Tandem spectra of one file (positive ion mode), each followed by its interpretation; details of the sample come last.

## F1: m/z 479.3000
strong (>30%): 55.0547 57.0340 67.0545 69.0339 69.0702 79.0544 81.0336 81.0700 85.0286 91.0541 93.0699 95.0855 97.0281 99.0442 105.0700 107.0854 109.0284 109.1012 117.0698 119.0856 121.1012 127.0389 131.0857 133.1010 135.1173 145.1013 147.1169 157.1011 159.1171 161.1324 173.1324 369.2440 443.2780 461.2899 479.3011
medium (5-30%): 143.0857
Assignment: Composition C27H43O7+; not identified further. Confidence 0.93. RT = 334 s

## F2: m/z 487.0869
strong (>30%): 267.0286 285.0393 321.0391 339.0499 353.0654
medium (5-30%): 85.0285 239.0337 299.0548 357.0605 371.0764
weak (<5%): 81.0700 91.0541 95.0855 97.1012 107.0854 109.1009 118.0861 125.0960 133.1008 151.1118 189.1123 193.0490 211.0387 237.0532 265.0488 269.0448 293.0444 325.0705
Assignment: Composition C23H19O12+; not identified further. Class: Depsides and depsidones. Confidence 0.95. RT = 289 s

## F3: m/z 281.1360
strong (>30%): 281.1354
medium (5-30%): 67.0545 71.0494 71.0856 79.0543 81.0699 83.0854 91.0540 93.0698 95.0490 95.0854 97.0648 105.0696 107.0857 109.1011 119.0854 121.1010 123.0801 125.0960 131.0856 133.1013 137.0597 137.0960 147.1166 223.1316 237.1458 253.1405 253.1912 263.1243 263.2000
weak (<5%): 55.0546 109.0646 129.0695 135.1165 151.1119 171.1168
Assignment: Composition C13H22NaO5+; not identified further. Another ion of the same compound would help confirm this. Confidence 0.90. RT = 290 s

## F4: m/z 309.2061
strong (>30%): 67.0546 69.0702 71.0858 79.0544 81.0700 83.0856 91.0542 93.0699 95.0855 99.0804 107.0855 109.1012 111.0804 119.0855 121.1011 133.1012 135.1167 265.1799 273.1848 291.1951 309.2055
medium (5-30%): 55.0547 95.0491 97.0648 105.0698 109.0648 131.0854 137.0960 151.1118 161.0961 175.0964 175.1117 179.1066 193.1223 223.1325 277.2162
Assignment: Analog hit: FA 18:3;O2 | [M+H-H2O]+ | delta +15.9949 | +O. That gives C18H29O4+. Suggests an extra oxygen (hydroxylated or oxidized form). The link is tentative. RT = 299 s

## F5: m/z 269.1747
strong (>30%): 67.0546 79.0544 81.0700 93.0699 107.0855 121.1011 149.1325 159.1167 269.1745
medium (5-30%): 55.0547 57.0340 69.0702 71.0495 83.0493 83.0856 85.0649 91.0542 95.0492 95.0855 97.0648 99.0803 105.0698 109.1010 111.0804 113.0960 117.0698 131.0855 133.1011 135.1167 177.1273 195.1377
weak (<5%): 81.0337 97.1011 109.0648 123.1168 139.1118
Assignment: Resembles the [M+H-H2O]+ spectrum of Dodecanedioic acid (O=C(O)CCCCCCCCCCC(=O)O, m/z 213.1485); the precursor differs by +C3H4O. Ion formula C15H25O4+. The scaffold is a hypothesis. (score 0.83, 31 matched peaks). RT = 307 s

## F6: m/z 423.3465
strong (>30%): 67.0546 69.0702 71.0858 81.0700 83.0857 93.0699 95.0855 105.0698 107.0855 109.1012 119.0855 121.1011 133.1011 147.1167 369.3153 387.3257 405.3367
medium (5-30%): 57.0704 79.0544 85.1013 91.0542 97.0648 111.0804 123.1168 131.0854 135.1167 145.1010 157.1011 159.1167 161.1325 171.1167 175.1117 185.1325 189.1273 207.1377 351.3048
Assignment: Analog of FA 20:3;O2; mass difference +84.0939, +C6H12. So [M+H]+ of C26H46O4. The link is tentative. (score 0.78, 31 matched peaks). RT = 342 s

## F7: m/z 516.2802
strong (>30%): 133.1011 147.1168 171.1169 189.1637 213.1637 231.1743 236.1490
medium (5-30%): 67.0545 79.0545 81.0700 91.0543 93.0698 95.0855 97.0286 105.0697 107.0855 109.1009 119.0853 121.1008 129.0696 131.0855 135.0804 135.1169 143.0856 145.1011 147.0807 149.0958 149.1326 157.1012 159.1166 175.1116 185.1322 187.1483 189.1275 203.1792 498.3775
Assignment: Composition C25H42NO10+; not identified further. Confidence 0.99. RT = 325 s

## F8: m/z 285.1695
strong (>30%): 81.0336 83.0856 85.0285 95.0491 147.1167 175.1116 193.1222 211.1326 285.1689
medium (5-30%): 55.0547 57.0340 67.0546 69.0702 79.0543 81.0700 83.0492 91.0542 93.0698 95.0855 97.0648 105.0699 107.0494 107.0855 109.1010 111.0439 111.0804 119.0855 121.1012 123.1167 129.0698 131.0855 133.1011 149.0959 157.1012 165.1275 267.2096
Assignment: Likely formula C15H24O5 ([M+H]+, ion C15H25O5+). Class: Fatty Acyls. Confidence 0.73. RT = 339 s.
Candidates for C15H24O5 [M+H]+, with the chance of each: O=C(CCCCCCCc1ccco1)OCC(O)CO (in silico) (0.11) | CCC=CCC1C(=O)CCC1CC(=O)OCC(O)CO (0.10) | none of these (0.79)

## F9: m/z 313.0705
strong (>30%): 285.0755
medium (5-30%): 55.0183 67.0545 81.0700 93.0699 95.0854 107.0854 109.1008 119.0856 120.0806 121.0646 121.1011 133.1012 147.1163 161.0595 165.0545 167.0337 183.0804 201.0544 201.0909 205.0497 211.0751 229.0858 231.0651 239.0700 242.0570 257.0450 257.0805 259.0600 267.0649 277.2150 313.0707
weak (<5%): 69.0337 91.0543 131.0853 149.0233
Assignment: Composition C17H13O6+; not identified further. Confidence 1.00. RT = 302 s.
Candidates for C17H12O6 [M+H]+, with the chance of each: Aflatoxin b1, COc1cc2c(c3oc(=O)c4c(c13)CCC4=O)C1C=COC1O2 (0.18) | none of these (0.82)

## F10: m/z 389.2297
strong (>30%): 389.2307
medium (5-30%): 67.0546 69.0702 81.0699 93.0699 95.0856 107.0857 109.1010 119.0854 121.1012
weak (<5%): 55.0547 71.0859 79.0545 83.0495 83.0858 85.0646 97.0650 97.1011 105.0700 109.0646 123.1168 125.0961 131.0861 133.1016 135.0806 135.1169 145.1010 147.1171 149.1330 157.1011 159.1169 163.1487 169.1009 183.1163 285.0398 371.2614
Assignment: Likely formula C21H34O5 ([M+Na]+, ion C21H34NaO5+). Confidence 0.89. RT = 342 s

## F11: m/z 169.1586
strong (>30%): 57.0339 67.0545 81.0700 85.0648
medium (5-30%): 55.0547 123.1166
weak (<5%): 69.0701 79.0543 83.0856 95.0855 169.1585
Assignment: Composition C11H21O+; not identified further. Confidence 0.99. RT = 317 s

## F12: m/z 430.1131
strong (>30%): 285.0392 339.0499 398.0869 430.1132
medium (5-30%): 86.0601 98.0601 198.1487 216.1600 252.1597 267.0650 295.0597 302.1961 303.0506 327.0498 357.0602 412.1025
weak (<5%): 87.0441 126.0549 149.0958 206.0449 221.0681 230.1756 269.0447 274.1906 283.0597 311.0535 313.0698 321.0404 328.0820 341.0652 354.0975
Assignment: Composition C21H20NO9+; not identified further. Class: Depsides and depsidones. Confidence 0.98. RT = 297 s

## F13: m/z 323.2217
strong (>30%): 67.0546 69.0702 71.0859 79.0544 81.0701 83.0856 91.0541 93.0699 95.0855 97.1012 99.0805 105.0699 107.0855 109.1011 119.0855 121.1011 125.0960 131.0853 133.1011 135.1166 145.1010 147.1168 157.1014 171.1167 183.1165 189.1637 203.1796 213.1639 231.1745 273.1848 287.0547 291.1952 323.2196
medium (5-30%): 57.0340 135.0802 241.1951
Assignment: No annotation. RT = 305 s

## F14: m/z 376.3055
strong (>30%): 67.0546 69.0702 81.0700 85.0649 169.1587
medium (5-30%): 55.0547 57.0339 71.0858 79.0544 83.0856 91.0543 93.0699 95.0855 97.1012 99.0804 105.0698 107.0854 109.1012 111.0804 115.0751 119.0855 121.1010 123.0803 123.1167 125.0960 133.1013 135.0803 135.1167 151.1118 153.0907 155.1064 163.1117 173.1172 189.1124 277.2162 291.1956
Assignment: Likely formula C20H38O5 ([M+NH4]+, ion C20H42NO5+). Class: Fatty Acyls. Confidence 0.92. RT = 319 s

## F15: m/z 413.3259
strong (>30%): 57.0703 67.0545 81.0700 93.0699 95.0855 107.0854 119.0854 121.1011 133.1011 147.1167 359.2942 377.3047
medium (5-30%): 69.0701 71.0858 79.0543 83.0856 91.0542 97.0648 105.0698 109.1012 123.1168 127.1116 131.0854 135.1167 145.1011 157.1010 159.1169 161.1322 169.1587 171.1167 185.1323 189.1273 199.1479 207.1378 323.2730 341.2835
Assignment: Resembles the [M+H]+ spectrum of 13,14-dihydro Prostaglandin F1-alpha (CCCCCC(O)CCC1C(O)CC(O)C1CCCCCCC(=O)O, m/z 359.2792); the precursor differs by +C4H6. Formula C24H44O5, [M+H]+. The formula is firmer than the structure. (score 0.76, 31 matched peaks). RT = 306 s

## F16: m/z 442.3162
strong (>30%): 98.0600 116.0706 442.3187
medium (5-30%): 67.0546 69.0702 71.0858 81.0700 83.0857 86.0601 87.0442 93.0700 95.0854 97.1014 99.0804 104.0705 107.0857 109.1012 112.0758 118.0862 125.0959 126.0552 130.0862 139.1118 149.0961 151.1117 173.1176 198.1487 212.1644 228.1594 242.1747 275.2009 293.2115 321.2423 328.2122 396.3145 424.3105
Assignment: Best ion formula, uncertain: C24H44NO6+. Confidence 0.70. RT = 288 s

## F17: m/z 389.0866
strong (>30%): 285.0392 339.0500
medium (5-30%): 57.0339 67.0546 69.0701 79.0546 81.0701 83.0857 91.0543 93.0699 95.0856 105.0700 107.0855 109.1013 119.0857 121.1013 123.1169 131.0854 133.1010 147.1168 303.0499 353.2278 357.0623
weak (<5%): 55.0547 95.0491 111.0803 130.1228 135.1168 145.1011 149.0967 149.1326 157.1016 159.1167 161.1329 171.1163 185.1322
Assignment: Composition C19H17O9+; not identified further. Confidence 1.00. RT = 296 s

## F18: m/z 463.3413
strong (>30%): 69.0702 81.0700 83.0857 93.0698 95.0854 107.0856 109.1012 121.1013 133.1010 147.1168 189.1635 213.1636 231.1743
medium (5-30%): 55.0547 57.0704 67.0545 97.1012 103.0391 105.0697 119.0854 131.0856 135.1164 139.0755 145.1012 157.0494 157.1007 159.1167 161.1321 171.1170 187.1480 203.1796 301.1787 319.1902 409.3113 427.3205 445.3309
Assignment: Composition C28H47O5+; not identified further. Class: Steroids and steroid derivatives. Confidence 1.00. RT = 346 s

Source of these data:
Source given for the study: environmental samples
MS platform: Q Exactive
Method: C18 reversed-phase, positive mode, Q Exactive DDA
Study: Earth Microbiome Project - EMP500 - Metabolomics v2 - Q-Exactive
